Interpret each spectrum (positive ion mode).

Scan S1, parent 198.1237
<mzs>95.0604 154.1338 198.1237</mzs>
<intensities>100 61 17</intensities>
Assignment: The ion is C9H16N3O2+. It comes off at 20 s.
Structure candidates for C9H15N3O2 [M+H]+, most likely first: Hercynine, C[N+](C)(C)C(Cc1cnc[nH]1)C(=O)[O-], p=36% | CC(CC(=O)O)NCCc1c[nH]cn1, p=3% | other, p=61%
Annotated peaks: 198.1237 C9H16N3O2+ precursor | 154.1338 C8H16N3+ (loss of CO2) | 95.0604 C5H7N2+

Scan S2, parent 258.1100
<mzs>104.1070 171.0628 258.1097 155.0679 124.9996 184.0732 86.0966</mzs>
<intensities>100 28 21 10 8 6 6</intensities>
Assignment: The ion is C8H21NO6P+. Likely class: Glycerophospholipids. It comes off at 20 s.
Annotated peaks: 258.1097 C8H21NO6P+ precursor | 184.0732 C5H15NO4P+ (loss of C3H6O2) | 124.9996 C2H6O4P+ | 104.1070 C5H14NO+ | 86.0966 C5H12N+

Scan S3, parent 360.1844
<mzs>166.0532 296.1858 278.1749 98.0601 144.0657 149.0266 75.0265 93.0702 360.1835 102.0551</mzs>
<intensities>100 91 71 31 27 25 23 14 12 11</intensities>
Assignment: The ion is C17H30NO5S+. Likely class: Carboxylic acids and derivatives. It comes off at 202 s.
Structure candidates for C17H29NO5S [M+H]+, most likely first: CCC=CCC1C(O)CCC1CC(=O)NC(CCS(C)=O)C(=O)O (in silico), p=13% | other, p=87%
Annotated peaks: 360.1835 C17H30NO5S+ precursor | 296.1858 C16H26NO4+ (loss of CH4OS) | 278.1749 C16H24NO3+ (loss of CH6O2S) | 166.0532 C5H12NO3S+ | 149.0266 C5H9O3S+ | 144.0657 C6H10NO3+ | 102.0551 C4H8NO2+ | 98.0601 C5H8NO+ | 93.0702 C7H9+ | 75.0265 C3H7S+

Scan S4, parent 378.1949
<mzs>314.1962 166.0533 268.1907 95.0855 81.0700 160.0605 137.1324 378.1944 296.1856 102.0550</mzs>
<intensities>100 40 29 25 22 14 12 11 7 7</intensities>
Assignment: Ion C17H32NO6S+, likely [M+H]+ of C17H31NO6S; structure open. Likely class: Carboxylic acids and derivatives. It comes off at 209 s.
Annotated peaks: 378.1944 C17H32NO6S+ precursor | 314.1962 C16H28NO5+ (loss of CH4OS) | 296.1856 C16H26NO4+ (loss of CH6O2S) | 268.1907 C15H26NO3+ | 166.0533 C5H12NO3S+ | 160.0605 C6H10NO4+ | 137.1324 C10H17+ | 102.0550 C4H8NO2+ | 95.0855 C7H11+ | 81.0700 C6H9+

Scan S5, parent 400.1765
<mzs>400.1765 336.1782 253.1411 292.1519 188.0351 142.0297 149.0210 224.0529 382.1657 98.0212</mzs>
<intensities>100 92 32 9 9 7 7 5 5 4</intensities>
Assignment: Ion C17H31NNaO6S+, likely [M+Na]+ of C17H31NO6S; structure open. Likely class: Carboxylic acids and derivatives. It comes off at 209 s.
Annotated peaks: 400.1765 C17H31NNaO6S+ precursor | 382.1657 C17H29NNaO5S+ (loss of H2O) | 336.1782 C16H27NNaO5+ (loss of CH4OS) | 292.1519 C14H23NNaO4+ | 253.1411 C12H22NaO4+ | 224.0529 C8H11NNaO5+ | 149.0210 C6H6NaO3+ | 142.0297 C4H9NNaOS+ | 98.0212 C2H5NNaO2+

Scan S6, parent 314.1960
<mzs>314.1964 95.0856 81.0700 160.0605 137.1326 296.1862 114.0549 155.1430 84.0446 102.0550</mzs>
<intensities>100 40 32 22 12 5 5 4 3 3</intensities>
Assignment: The ion is C16H28NO5+. It comes off at 210 s.
Annotated peaks: 314.1964 C16H28NO5+ precursor | 296.1862 C16H26NO4+ (loss of H2O) | 160.0605 C6H10NO4+ | 155.1430 C10H19O+ | 137.1326 C10H17+ | 114.0549 C5H8NO2+ | 102.0550 C4H8NO2+ | 95.0856 C7H11+ | 84.0446 C4H6NO+ | 81.0700 C6H9+

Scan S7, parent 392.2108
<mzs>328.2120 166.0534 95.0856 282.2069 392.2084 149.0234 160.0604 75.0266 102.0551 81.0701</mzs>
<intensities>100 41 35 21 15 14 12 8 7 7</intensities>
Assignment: Ion C18H34NO6S+, likely [M+H]+ of C18H33NO6S; structure open. Likely class: Carboxylic acids and derivatives. It comes off at 225 s.
Annotated peaks: 392.2084 C18H34NO6S+ precursor | 328.2120 C17H30NO5+ (loss of CH4OS) | 282.2069 C16H28NO3+ | 166.0534 C5H12NO3S+ | 160.0604 C6H10NO4+ | 149.0234 C8H5O3+ | 102.0551 C4H8NO2+ | 95.0856 C7H11+ | 81.0701 C6H9+ | 75.0266 C3H7S+

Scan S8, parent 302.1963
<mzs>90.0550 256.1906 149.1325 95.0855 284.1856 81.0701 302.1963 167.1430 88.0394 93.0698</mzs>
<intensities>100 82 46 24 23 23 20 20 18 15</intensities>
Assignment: Ion C15H28NO5+, likely [M+H]+ of C15H27NO5; structure open. It comes off at 234 s.
Annotated peaks: 302.1963 C15H28NO5+ precursor | 284.1856 C15H26NO4+ (loss of H2O) | 256.1906 C14H26NO3+ (loss of CH2O2) | 167.1430 C11H19O+ | 149.1325 C11H17+ | 95.0855 C7H11+ | 93.0698 C7H9+ | 90.0550 C3H8NO2+ | 88.0394 C3H6NO2+ | 81.0701 C6H9+

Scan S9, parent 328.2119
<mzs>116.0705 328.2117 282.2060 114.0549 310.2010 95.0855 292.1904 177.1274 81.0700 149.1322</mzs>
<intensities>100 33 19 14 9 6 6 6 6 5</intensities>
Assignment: The ion is C17H30NO5+. Likely class: Carboxylic acids and derivatives. It comes off at 235 s.
Annotated peaks: 328.2117 C17H30NO5+ precursor | 310.2010 C17H28NO4+ (loss of H2O) | 292.1904 C17H26NO3+ (loss of 2 H2O) | 282.2060 C16H28NO3+ (loss of CH2O2) | 177.1274 C12H17O+ | 149.1322 C11H17+ | 116.0705 C5H10NO2+ | 114.0549 C5H8NO2+ | 95.0855 C7H11+ | 81.0700 C6H9+

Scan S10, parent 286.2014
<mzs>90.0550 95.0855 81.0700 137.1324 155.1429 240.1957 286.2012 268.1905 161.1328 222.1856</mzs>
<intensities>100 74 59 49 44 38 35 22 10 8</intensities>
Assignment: The ion is C15H28NO4+. Likely class: Carboxylic acids and derivatives. It comes off at 242 s.
Annotated peaks: 286.2012 C15H28NO4+ precursor | 268.1905 C15H26NO3+ (loss of H2O) | 240.1957 C14H26NO2+ (loss of CH2O2) | 222.1856 C14H24NO+ (loss of CH2O2 + H2O) | 161.1328 C12H17+ | 155.1429 C10H19O+ | 137.1324 C10H17+ | 95.0855 C7H11+ | 90.0550 C3H8NO2+ | 81.0700 C6H9+

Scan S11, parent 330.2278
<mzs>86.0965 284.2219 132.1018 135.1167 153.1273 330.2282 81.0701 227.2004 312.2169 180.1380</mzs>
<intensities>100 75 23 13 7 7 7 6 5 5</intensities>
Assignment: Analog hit: 3-hydroxydecanoyl leucine | CCCCCCCC(O)CC(=O)NC(CC(C)C)C(=O)O | [M+H]+ | delta +27.9949 | +CO. Ion C17H32NO5+, neutral C17H31NO5. The scaffold is a hypothesis. It comes off at 256 s.
Annotated peaks: 330.2282 C17H32NO5+ precursor | 312.2169 C17H30NO4+ (loss of H2O) | 284.2219 C16H30NO3+ (loss of CH2O2) | 153.1273 C10H17O+ | 135.1167 C10H15+ | 132.1018 C6H14NO2+ | 86.0965 C5H12N+ | 81.0701 C6H9+

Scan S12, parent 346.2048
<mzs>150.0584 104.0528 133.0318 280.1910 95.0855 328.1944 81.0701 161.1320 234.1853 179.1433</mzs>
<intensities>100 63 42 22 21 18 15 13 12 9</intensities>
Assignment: Ion C17H32NO4S+, likely [M+H]+ of C17H31NO4S; structure open. Likely class: Carboxylic acids and derivatives. It comes off at 256 s.
Annotated peaks: 328.1944 C17H30NO3S+ (loss of H2O) | 280.1910 C16H26NO3+ (loss of CH6OS) | 234.1853 C15H24NO+ | 179.1433 C12H19O+ | 161.1320 C12H17+ | 150.0584 C5H12NO2S+ | 133.0318 C5H9O2S+ | 104.0528 C4H10NS+ | 95.0855 C7H11+ | 81.0701 C6H9+

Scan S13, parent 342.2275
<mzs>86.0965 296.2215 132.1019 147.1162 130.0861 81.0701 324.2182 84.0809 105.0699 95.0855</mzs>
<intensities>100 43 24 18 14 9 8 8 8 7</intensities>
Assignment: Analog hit: FA 12:2 amide of leucine | [M+H]+ | delta +31.9898 | +O2. That gives C18H31NO5 ([M+H]+). Treat the relationship as a lead only. It comes off at 257 s.
Annotated peaks: 296.2215 C17H30NO3+ (loss of CH2O2) | 132.1019 C6H14NO2+ | 130.0861 C6H12NO2+ | 105.0699 C8H9+ | 95.0855 C7H11+ | 86.0965 C5H12N+ | 81.0701 C6H9+

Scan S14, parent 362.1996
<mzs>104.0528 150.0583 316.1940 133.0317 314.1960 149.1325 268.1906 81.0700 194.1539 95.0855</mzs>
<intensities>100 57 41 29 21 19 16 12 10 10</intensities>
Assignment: Ion C17H32NO5S+, likely [M+H]+ of C17H31NO5S; structure open. Likely class: Carboxylic acids and derivatives. It comes off at 257 s.
Annotated peaks: 316.1940 C16H30NO3S+ (loss of CH2O2) | 314.1960 C16H28NO5+ (loss of CH4S) | 268.1906 C15H26NO3+ (loss of C2H6O2S) | 194.1539 C12H20NO+ | 150.0583 C5H12NO2S+ | 149.1325 C11H17+ | 133.0317 C5H9O2S+ | 104.0528 C4H10NS+ | 95.0855 C7H11+ | 81.0700 C6H9+

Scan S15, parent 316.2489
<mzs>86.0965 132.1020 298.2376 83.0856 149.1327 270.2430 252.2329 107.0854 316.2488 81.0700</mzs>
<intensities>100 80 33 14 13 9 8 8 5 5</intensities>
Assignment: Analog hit: 3-hydroxydecanoyl leucine | CCCCCCCC(O)CC(=O)NC(CC(C)C)C(=O)O | [M+H]+ | delta +14.0157 | +CH2. Likely C17H33NO4, observed as [M+H]+. Likely change: one more CH2 (methylated form or homolog). It comes off at 261 s.
Annotated peaks: 316.2488 C17H34NO4+ precursor | 298.2376 C17H32NO3+ (loss of H2O) | 270.2430 C16H32NO2+ (loss of CH2O2) | 252.2329 C16H30NO+ (loss of CH2O2 + H2O) | 149.1327 C11H17+ | 132.1020 C6H14NO2+ | 107.0854 C8H11+ | 86.0965 C5H12N+ | 83.0856 C6H11+ | 81.0700 C6H9+

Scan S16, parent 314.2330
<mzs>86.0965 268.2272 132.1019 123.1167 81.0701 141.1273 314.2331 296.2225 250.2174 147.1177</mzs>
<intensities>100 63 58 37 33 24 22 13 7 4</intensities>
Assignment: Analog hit: 3-hydroxydecanoyl leucine | CCCCCCCC(O)CC(=O)NC(CC(C)C)C(=O)O | [M+H]+ | delta +12.0000 | +C. That gives C17H31NO4 ([M+H]+). Treat the relationship as a lead only. It comes off at 263 s.
Annotated peaks: 314.2331 C17H32NO4+ precursor | 296.2225 C17H30NO3+ (loss of H2O) | 268.2272 C16H30NO2+ (loss of CH2O2) | 250.2174 C16H28NO+ (loss of CH2O2 + H2O) | 147.1177 C11H15+ | 132.1019 C6H14NO2+ | 123.1167 C9H15+ | 86.0965 C5H12N+ | 81.0701 C6H9+

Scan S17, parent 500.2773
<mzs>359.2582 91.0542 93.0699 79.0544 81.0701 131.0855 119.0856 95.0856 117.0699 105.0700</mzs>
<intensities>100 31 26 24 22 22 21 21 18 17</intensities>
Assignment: Lipid: LPE 20:5 (C25H42NO7P, [M+H]+). Double-bond position and branching are not determined. It comes off at 267 s.
Annotated peaks: 359.2582 C23H35O3+ | 131.0855 C10H11+ | 119.0856 C9H11+ | 117.0699 C9H9+ | 105.0700 C8H9+ | 95.0856 C7H11+ | 93.0699 C7H9+ | 91.0542 C7H7+ | 81.0701 C6H9+ | 79.0544 C6H7+

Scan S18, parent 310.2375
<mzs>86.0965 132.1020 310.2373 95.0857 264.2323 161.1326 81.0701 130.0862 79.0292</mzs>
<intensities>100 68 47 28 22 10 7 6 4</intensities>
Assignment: The ion is C18H32NO3+. Likely class: Carboxylic acids and derivatives. It comes off at 270 s.
Annotated peaks: 310.2373 C18H32NO3+ precursor | 264.2323 C17H30NO+ (loss of CH2O2) | 161.1326 C12H17+ | 132.1020 C6H14NO2+ | 130.0862 C6H12NO2+ | 95.0857 C7H11+ | 86.0965 C5H12N+ | 81.0701 C6H9+

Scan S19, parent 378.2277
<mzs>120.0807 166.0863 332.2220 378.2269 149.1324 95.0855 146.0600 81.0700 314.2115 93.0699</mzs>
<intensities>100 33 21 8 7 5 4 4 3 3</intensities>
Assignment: Ion C21H32NO5+, likely [M+H]+ of C21H31NO5; structure open. Likely class: Carboxylic acids and derivatives. It comes off at 270 s.
Annotated peaks: 378.2269 C21H32NO5+ precursor | 332.2220 C20H30NO3+ (loss of CH2O2) | 166.0863 C9H12NO2+ | 149.1324 C11H17+ | 146.0600 C9H8NO+ | 120.0807 C8H10N+ | 95.0855 C7H11+ | 81.0700 C6H9+

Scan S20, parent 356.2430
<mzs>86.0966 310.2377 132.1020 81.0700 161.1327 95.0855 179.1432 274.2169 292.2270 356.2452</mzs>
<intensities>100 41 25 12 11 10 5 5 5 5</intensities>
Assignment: Ion C19H34NO5+, likely [M+H]+ of C19H33NO5; structure open. Likely class: Carboxylic acids and derivatives. It comes off at 272 s.
Annotated peaks: 356.2452 C19H34NO5+ precursor | 310.2377 C18H32NO3+ (loss of CH2O2) | 292.2270 C18H30NO2+ (loss of CH2O2 + H2O) | 274.2169 C18H28NO+ (loss of CH6O4) | 179.1432 C12H19O+ | 161.1327 C12H17+ | 132.1020 C6H14NO2+ | 95.0855 C7H11+ | 86.0966 C5H12N+ | 81.0700 C6H9+

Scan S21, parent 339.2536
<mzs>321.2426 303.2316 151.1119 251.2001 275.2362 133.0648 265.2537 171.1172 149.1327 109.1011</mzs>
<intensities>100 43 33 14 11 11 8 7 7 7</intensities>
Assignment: Ion C20H35O4+, likely [M+H]+ of C20H34O4; structure open. It comes off at 272 s.
Annotated peaks: 321.2426 C20H33O3+ (loss of H2O) | 303.2316 C20H31O2+ (loss of 2 H2O) | 275.2362 C19H31O+ (loss of CH2O2 + H2O) | 251.2001 C16H27O2+ (loss of C4H8O2) | 171.1172 C13H15+ | 151.1119 C10H15O+ | 149.1327 C11H17+ | 133.0648 C9H9O+ | 109.1011 C8H13+

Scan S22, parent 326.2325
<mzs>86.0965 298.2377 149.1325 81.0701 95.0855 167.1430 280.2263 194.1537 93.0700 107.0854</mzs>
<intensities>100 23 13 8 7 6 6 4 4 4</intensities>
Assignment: The ion is C18H32NO4+. Likely class: Carboxylic acids and derivatives. It comes off at 272 s.
Annotated peaks: 298.2377 C17H32NO3+ (loss of CO) | 280.2263 C17H30NO2+ (loss of CH2O2) | 194.1537 C12H20NO+ | 167.1430 C11H19O+ | 149.1325 C11H17+ | 95.0855 C7H11+ | 86.0965 C5H12N+ | 81.0701 C6H9+

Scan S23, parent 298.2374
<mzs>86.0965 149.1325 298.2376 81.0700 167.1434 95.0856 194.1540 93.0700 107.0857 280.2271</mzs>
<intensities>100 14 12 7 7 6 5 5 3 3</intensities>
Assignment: The ion is C17H32NO3+. Co-elutes with S22, which gives this ion as a fragment: possibly formed in the source. It comes off at 273 s.
Annotated peaks: 298.2376 C17H32NO3+ precursor | 194.1540 C12H20NO+ | 167.1434 C11H19O+ | 149.1325 C11H17+ | 95.0856 C7H11+ | 93.0700 C7H9+ | 86.0965 C5H12N+ | 81.0700 C6H9+

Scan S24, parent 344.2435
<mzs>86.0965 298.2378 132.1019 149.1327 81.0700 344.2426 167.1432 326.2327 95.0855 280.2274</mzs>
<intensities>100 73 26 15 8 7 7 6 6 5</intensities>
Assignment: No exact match. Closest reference: 3-hydroxylauroyl leucine, CCCCCCCCCC(O)CC(=O)NC(CC(C)C)C(=O)O ([M+H]+ 330.2639), shifted by +13.9793 (+O -H2). Ion C18H34NO5+, neutral C18H33NO5. The formula is firmer than the structure. It comes off at 276 s.
Annotated peaks: 344.2426 C18H34NO5+ precursor | 326.2327 C18H32NO4+ (loss of H2O) | 298.2378 C17H32NO3+ (loss of CH2O2) | 280.2274 C17H30NO2+ (loss of CH2O2 + H2O) | 132.1019 C6H14NO2+ | 95.0855 C7H11+ | 86.0965 C5H12N+ | 81.0700 C6H9+

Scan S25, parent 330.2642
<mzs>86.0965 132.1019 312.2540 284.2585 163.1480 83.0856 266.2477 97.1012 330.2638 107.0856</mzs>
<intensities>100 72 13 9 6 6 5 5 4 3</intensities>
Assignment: Ion C18H36NO4+, likely [M+H]+ of C18H35NO4; structure open. Likely class: Carboxylic acids and derivatives. It comes off at 277 s.
Annotated peaks: 330.2638 C18H36NO4+ precursor | 312.2540 C18H34NO3+ (loss of H2O) | 284.2585 C17H34NO2+ (loss of CH2O2) | 266.2477 C17H32NO+ (loss of CH2O2 + H2O) | 163.1480 C12H19+ | 132.1019 C6H14NO2+ | 97.1012 C7H13+ | 86.0965 C5H12N+ | 83.0856 C6H11+

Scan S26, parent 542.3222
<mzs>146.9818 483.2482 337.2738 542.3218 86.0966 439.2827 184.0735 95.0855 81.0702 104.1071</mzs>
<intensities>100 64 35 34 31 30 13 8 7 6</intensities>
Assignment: Ion C26H50NNaO7P+, likely [M+Na]+ of C26H50NO7P; structure open. Likely class: Glycerophospholipids. It comes off at 279 s.
Annotated peaks: 542.3218 C26H50NNaO7P+ precursor | 483.2482 C23H41NaO7P+ (loss of C3H9N) | 337.2738 C21H37O3+ | 146.9818 C2H5NaO4P+ | 104.1071 C5H14NO+ | 95.0855 C7H11+ | 86.0966 C5H12N+ | 81.0702 C6H9+

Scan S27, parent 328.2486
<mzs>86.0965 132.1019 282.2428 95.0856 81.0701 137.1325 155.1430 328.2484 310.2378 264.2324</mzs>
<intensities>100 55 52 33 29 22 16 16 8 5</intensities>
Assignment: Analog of 3-hydroxydecanoyl leucine (CCCCCCCC(O)CC(=O)NC(CC(C)C)C(=O)O); mass difference +26.0157, +C2H2. So [M+H]+ of C18H33NO4. Reads as C2H2 more (two carbons and a double bond). Treat the relationship as a lead only. It comes off at 279 s.
Annotated peaks: 328.2484 C18H34NO4+ precursor | 310.2378 C18H32NO3+ (loss of H2O) | 282.2428 C17H32NO2+ (loss of CH2O2) | 264.2324 C17H30NO+ (loss of CH2O2 + H2O) | 137.1325 C10H17+ | 132.1019 C6H14NO2+ | 95.0856 C7H11+ | 86.0965 C5H12N+ | 81.0701 C6H9+

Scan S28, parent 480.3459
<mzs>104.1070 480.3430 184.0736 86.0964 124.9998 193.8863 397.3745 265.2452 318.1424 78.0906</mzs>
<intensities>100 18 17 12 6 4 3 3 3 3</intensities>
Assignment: The ion is C24H51NO6P+. Likely class: Glycerophospholipids. It comes off at 281 s.
Annotated peaks: 480.3430 C24H51NO6P+ precursor | 184.0736 C5H15NO4P+ | 124.9998 C2H6O4P+ | 104.1070 C5H14NO+ | 86.0964 C5H12N+

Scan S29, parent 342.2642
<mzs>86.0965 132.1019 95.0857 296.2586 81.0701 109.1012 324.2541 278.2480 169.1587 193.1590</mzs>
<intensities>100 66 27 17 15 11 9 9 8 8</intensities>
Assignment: Level 3: related to the [M+H]+ ion of 3-hydroxylauroyl leucine, CCCCCCCCCC(O)CC(=O)NC(CC(C)C)C(=O)O, with +C (+12.0000 Da). So [M+H]+ of C19H35NO4. The formula is firmer than the structure. It comes off at 282 s.
Annotated peaks: 324.2541 C19H34NO3+ (loss of H2O) | 296.2586 C18H34NO2+ (loss of CH2O2) | 278.2480 C18H32NO+ (loss of CH2O2 + H2O) | 193.1590 C13H21O+ | 132.1019 C6H14NO2+ | 109.1012 C8H13+ | 95.0857 C7H11+ | 86.0965 C5H12N+ | 81.0701 C6H9+

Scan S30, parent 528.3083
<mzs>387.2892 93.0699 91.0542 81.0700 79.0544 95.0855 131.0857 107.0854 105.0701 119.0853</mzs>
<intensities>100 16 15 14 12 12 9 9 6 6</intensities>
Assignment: Lipid: LPE 22:5 (C27H46NO7P, [M+H]+). It comes off at 284 s.
Annotated peaks: 387.2892 C25H39O3+ | 131.0857 C10H11+ | 119.0853 C9H11+ | 107.0854 C8H11+ | 105.0701 C8H9+ | 95.0855 C7H11+ | 93.0699 C7H9+ | 91.0542 C7H7+ | 81.0700 C6H9+ | 79.0544 C6H7+

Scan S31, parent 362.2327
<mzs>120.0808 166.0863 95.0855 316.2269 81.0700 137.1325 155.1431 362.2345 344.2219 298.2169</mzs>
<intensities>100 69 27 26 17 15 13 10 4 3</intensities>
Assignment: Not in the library, but it fragments like 3-hydroxyundecanoyl phenylalanine (CCCCCCCCC(O)CC(=O)NC(Cc1ccccc1)C(=O)O) offset by +12.0000 = +C. Formula C21H31NO4, [M+H]+. The link is tentative. It comes off at 284 s.
Annotated peaks: 362.2345 C21H32NO4+ precursor | 344.2219 C21H30NO3+ (loss of H2O) | 316.2269 C20H30NO2+ (loss of CH2O2) | 298.2169 C20H28NO+ (loss of CH2O2 + H2O) | 166.0863 C9H12NO2+ | 120.0808 C8H10N+ | 95.0855 C7H11+ | 81.0700 C6H9+

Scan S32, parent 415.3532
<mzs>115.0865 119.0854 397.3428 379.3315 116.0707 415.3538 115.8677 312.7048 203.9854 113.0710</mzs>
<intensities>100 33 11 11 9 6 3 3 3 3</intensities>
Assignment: Ion C23H47N2O4+, likely [M+H]+ of C23H46N2O4; structure open. Likely class: Carboxylic acids and derivatives. It comes off at 284 s.
Structure candidates for C23H46N2O4 [M+H]+, most likely first: 3-hydroxyoctadecanoyl ornithine, CCCCCCCCCCCCCCCC(O)CC(=O)NC(CCCN)C(=O)O, p=19% | other, p=81%
Annotated peaks: 415.3538 C23H47N2O4+ precursor | 397.3428 C23H45N2O3+ (loss of H2O) | 379.3315 C23H43N2O2+ (loss of 2 H2O) | 119.0854 C9H11+ | 116.0707 C5H10NO2+ | 115.0865 C5H11N2O+

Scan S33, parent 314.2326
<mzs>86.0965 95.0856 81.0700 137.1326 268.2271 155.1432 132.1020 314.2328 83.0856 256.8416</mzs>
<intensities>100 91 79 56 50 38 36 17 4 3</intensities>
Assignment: The ion is C17H32NO4+. Likely class: Carboxylic acids and derivatives. It comes off at 286 s.
Annotated peaks: 314.2328 C17H32NO4+ precursor | 268.2271 C16H30NO2+ (loss of CH2O2) | 155.1432 C10H19O+ | 137.1326 C10H17+ | 132.1020 C6H14NO2+ | 95.0856 C7H11+ | 86.0965 C5H12N+ | 81.0700 C6H9+

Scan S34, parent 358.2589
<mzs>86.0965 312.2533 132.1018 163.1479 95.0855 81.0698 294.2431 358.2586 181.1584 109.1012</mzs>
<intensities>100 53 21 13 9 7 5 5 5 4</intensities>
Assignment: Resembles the [M+H]+ spectrum of 3-hydroxylauroyl leucine (CCCCCCCCCC(O)CC(=O)NC(CC(C)C)C(=O)O, m/z 330.2639); the precursor differs by +CO. Ion C19H36NO5+, neutral C19H35NO5. The scaffold is a hypothesis. It comes off at 287 s.
Annotated peaks: 358.2586 C19H36NO5+ precursor | 312.2533 C18H34NO3+ (loss of CH2O2) | 294.2431 C18H32NO2+ (loss of CH2O2 + H2O) | 181.1584 C12H21O+ | 163.1479 C12H19+ | 132.1018 C6H14NO2+ | 95.0855 C7H11+ | 86.0965 C5H12N+ | 81.0698 C6H9+

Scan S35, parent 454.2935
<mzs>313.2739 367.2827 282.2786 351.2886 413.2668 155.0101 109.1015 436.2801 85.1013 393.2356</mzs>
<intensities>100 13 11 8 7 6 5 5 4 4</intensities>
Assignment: Fragments are those of a lysophosphatidylethanolamine. Mass fits LPE 16:0, C21H44NO7P, as [M+H]+. Branching and the place of the chain on the backbone are not determined. It comes off at 290 s.
Annotated peaks: 413.2668 C19H42O7P+ (loss of C2H3N) | 313.2739 C19H37O3+ | 282.2786 C18H36NO+ | 155.0101 C3H8O5P+ | 109.1015 C8H13+ | 85.1013 C6H13+

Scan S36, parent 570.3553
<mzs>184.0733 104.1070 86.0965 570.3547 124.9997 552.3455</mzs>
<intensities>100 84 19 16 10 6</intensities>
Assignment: lysophosphatidylcholine; LPC 22:5; C30H52NO7P; [M+H]+. The chain is known only by its carbons and double bonds. It comes off at 291 s.
Annotated peaks: 570.3547 C30H53NO7P+ precursor | 552.3455 C30H51NO6P+ (loss of H2O) | 184.0733 C5H15NO4P+ | 124.9997 C2H6O4P+ | 104.1070 C5H14NO+ | 86.0965 C5H12N+

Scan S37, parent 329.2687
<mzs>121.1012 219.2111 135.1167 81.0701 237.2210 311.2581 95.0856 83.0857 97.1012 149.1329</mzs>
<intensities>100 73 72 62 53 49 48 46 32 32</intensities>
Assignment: The ion is C19H37O4+. Likely class: Glycerolipids. It comes off at 294 s.
Annotated peaks: 311.2581 C19H35O3+ (loss of H2O) | 237.2210 C16H29O+ (loss of C3H8O3) | 219.2111 C16H27+ | 149.1329 C11H17+ | 135.1167 C10H15+ | 121.1012 C9H13+ | 97.1012 C7H13+ | 95.0856 C7H11+ | 83.0857 C6H11+ | 81.0701 C6H9+

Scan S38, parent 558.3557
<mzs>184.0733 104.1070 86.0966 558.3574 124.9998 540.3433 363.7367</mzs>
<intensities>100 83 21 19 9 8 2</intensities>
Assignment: Level 3: LPC 21:4 | C29H52NO7P | [M+H]+. It comes off at 295 s.
Annotated peaks: 558.3574 C29H53NO7P+ precursor | 540.3433 C29H51NO6P+ (loss of H2O) | 184.0733 C5H15NO4P+ | 124.9998 C2H6O4P+ | 104.1070 C5H14NO+ | 86.0966 C5H12N+

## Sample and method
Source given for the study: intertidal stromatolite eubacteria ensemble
Instrument: Q Exactive
Preparation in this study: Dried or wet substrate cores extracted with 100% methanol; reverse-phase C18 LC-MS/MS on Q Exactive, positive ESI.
Extract: methanol (100%)
Setting: Inflow of pool
Method: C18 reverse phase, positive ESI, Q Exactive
Material: stromatolite substrate core
Time: day 1
Core depth: top
Study: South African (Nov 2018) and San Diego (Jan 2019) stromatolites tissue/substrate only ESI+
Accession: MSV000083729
